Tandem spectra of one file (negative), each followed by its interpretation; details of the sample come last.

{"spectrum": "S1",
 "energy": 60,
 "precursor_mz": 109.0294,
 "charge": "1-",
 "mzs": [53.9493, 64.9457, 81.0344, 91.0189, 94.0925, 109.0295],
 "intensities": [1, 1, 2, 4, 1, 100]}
Likely formula C6H6O2 ([M-H]-, ion C6H5O2-). (p = 0.98). Elutes at 13.5 min.
Fragment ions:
- 81.0344 = C5H5O- (CO lost)
- 109.0295 = C6H5O2- (precursor)
Structure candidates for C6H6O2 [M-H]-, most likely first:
- Catechol, Oc1ccccc1O 0.36
- cyclohex-4-ene-1,3-dione, O=C1C=CCC(=O)C1 0.04
- not listed 0.60

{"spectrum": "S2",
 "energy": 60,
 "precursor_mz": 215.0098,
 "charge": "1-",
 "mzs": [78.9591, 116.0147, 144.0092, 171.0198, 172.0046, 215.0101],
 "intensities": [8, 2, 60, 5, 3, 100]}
Likely formula C10H4N2O4 ([M-H]-, ion C10H3N2O4-). (p = 0.99). Elutes at 13.5 min.
Structure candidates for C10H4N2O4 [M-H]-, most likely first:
- pyrrolo[3,4-f]isoindole-1,3,5,7-tetrone, O=c1[nH]c(=O)c2cc3c(=O)[nH]c(=O)c3cc12 0.49
- pyrrolo[3,4-e]isoindole-1,3,6,8-tetrone, O=c1[nH]c(=O)c2c1ccc1c(=O)[nH]c(=O)c12 0.11
- 3,5-diiminofuro[3,4-f][2]benzofuran-1,7-dione, N=c1oc(=O)c2cc3c(=O)oc(=N)c3cc12 0.04
- not listed 0.36

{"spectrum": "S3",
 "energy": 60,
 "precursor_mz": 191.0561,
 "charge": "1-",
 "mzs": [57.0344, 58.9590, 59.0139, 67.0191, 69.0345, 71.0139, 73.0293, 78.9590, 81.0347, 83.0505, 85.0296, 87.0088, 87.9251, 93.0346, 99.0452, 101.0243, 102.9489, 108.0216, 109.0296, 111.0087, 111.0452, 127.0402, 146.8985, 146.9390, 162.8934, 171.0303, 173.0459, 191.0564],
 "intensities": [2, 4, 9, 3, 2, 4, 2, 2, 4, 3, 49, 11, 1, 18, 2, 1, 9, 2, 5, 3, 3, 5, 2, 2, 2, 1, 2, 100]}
[M-H]-, C7H12O6, O=C(O)C1(O)CC(O)C(O)C(O)C1, Quinic acid [level 2]. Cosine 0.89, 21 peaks. Elutes at 13.5 min.
Fragment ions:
- 57.0344 = C3H5O-
- 59.0139 = C2H3O2- acetate or sugar cross-ring ion
- 67.0191 = C4H3O-
- 69.0345 = C4H5O-
- 71.0139 = C3H3O2-
- 73.0293 = C3H5O2-
- 81.0347 = C5H5O-
- 83.0505 = C5H7O-
- 85.0296 = C4H5O2-
- 87.0088 = C3H3O3-
- 93.0346 = C6H5O- (CH6O5 lost)
- 99.0452 = C5H7O2- (C2H4O4 lost)
- 101.0243 = C4H5O3- (C3H6O3 lost)
- 109.0296 = C6H5O2- (CH6O4 lost)
- 111.0452 = C6H7O2- (CH4O4 lost)
- 127.0402 = C6H7O3- (CH2O2 + H2O lost)
- 173.0459 = C7H9O5- (H2O lost)
- 191.0564 = C7H11O6- (precursor)

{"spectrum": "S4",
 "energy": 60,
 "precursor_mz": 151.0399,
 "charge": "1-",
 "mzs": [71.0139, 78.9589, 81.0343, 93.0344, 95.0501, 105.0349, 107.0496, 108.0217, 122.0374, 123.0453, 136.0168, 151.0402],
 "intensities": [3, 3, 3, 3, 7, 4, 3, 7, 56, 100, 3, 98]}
Composition C8H7O3-; not identified further. (p = 1.00). Elutes at 13.6 min.
Fragment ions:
- 95.0501 = C6H7O- (C2O2 lost)
- 122.0374 = C7H6O2-•
- 123.0453 = C7H7O2- (CO lost)
- 151.0402 = C8H7O3- (precursor)

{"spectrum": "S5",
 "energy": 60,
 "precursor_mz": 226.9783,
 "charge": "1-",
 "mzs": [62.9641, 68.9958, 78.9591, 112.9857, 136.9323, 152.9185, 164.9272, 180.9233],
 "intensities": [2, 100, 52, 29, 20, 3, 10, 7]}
Composition C4HF6O4-; not identified further. (p = 0.98). Elutes at 13.6 min.
Fragment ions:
- 68.9958 = CF3-
- 112.9857 = C2F3O2-

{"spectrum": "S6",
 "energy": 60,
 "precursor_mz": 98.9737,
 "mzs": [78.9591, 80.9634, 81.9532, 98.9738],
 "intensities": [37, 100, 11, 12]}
No annotation. Elutes at 13.6 min.

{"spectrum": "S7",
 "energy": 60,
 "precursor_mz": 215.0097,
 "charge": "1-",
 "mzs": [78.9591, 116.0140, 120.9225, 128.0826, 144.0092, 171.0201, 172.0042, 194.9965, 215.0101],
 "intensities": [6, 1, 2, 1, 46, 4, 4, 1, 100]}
Likely formula C10H4N2O4 ([M-H]-, ion C10H3N2O4-). (p = 0.99). Elutes at 13.7 min.
Structure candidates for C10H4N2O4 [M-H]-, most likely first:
- pyrrolo[3,4-f]isoindole-1,3,5,7-tetrone, O=c1[nH]c(=O)c2cc3c(=O)[nH]c(=O)c3cc12 0.49
- pyrrolo[3,4-e]isoindole-1,3,6,8-tetrone, O=c1[nH]c(=O)c2c1ccc1c(=O)[nH]c(=O)c12 0.11
- 3,5-diiminofuro[3,4-f][2]benzofuran-1,7-dione, N=c1oc(=O)c2cc3c(=O)oc(=N)c3cc12 0.04
- not listed 0.36

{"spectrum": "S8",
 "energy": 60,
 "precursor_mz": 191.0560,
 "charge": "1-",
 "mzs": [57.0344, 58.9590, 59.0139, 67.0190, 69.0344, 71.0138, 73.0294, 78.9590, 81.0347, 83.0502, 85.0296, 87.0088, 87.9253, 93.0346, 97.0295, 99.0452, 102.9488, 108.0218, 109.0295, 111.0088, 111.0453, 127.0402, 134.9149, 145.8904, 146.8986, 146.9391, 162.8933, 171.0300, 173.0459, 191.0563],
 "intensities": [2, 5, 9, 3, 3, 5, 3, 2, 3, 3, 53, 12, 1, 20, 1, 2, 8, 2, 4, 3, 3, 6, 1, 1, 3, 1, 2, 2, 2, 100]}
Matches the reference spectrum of Quinic acid. Formula C7H12O6, ion [M-H]-, structure O=C(O)C1(O)CC(O)C(O)C(O)C1. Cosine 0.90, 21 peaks. Elutes at 13.7 min.
Fragment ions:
- 57.0344 = C3H5O-
- 59.0139 = C2H3O2- acetate or sugar cross-ring ion
- 67.0190 = C4H3O-
- 69.0344 = C4H5O-
- 71.0138 = C3H3O2-
- 73.0294 = C3H5O2-
- 81.0347 = C5H5O-
- 83.0502 = C5H7O-
- 85.0296 = C4H5O2-
- 87.0088 = C3H3O3-
- 93.0346 = C6H5O- (CH6O5 lost)
- 97.0295 = C5H5O2- (C2H6O4 lost)
- 99.0452 = C5H7O2- (C2H4O4 lost)
- 109.0295 = C6H5O2- (CH6O4 lost)
- 111.0453 = C6H7O2- (CH4O4 lost)
- 127.0402 = C6H7O3- (CH2O2 + H2O lost)
- 173.0459 = C7H9O5- (H2O lost)
- 191.0563 = C7H11O6- (precursor)

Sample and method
Organism or sample type: Quercus ilex
MS platform: Thermo Q Exactive Orbitrap
Sample: material: leaf; time: day 12; treatment: control (watered, not inoculated); method: negative mode; chromatography: Reversed phase; ACQUITY UPLC BEH C18 (100 x 2.1mm,1.7um)
Data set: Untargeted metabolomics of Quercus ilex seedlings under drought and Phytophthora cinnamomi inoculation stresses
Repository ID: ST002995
